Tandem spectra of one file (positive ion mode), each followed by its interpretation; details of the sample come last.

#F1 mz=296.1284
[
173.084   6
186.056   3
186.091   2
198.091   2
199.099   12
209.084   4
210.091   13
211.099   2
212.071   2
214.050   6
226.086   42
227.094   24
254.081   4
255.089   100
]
Ion C18H18NO3+, likely [M+H]+ of C18H17NO3; structure open. Confidence 0.96. It comes off at 8.8 min.

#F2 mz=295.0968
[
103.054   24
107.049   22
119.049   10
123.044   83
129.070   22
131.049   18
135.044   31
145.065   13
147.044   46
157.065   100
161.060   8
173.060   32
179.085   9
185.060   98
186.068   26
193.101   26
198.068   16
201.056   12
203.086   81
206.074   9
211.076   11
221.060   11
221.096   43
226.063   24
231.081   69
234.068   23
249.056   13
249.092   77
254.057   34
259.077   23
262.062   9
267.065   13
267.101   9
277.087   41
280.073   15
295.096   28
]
Composition C18H15O4+; not identified further. Confidence 1.00. It comes off at 8.8 min.

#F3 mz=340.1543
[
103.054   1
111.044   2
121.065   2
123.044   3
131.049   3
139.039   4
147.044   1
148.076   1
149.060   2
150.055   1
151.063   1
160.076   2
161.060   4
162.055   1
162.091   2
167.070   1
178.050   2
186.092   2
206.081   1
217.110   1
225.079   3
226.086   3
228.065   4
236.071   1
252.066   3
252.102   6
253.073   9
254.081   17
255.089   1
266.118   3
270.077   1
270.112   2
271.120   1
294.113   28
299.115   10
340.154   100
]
Composition C20H22NO4+; not identified further. Confidence 1.00. It comes off at 8.8 min.

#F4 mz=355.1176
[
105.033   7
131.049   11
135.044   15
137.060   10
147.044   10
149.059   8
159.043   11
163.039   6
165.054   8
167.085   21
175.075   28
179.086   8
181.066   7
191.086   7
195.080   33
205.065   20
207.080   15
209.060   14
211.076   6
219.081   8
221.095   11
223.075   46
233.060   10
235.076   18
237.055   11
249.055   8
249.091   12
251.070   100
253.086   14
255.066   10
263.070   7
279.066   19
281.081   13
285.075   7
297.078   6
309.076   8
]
Ion C20H19O6+, likely [M+H]+ of C20H18O6; structure open. Confidence 0.88. It comes off at 8.8 min.

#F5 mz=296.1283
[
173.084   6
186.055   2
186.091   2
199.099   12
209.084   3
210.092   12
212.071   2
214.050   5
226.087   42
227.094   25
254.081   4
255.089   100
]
Ion C18H18NO3+, likely [M+H]+ of C18H17NO3; structure open. Confidence 0.96. It comes off at 8.8 min.

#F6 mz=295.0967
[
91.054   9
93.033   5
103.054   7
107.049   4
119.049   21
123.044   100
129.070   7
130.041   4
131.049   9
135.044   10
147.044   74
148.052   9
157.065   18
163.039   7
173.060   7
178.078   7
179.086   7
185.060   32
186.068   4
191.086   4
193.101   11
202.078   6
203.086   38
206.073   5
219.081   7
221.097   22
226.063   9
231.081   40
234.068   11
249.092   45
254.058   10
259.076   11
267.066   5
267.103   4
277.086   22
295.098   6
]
Composition C18H15O4+; not identified further. Confidence 1.00. It comes off at 8.8 min.

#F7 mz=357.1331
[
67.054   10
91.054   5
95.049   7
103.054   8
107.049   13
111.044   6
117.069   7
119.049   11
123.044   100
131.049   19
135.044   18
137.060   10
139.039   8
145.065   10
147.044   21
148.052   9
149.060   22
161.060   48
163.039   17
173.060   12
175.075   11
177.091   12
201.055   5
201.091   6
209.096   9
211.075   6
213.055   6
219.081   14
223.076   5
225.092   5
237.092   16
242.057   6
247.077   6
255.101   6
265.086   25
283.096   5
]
Composition C20H21O6+; not identified further. Confidence 0.96. It comes off at 8.8 min.

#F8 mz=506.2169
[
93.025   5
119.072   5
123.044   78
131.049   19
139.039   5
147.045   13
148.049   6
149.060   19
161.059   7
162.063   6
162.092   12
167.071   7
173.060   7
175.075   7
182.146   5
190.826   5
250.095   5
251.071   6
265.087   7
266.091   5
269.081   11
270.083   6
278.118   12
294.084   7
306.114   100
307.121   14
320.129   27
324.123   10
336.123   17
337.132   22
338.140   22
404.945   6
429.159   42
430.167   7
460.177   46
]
Unassigned. It comes off at 8.8 min.

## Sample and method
Sample origin: Piper
Instrument: Orbitrap ID-X
Preparation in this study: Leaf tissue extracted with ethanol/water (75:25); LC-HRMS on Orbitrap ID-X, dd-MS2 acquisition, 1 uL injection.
Extract: ethanol/water 75:25
Material: leaf
Method: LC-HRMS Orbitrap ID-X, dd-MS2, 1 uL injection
Study: Piper Plants LC-HRMS Screening
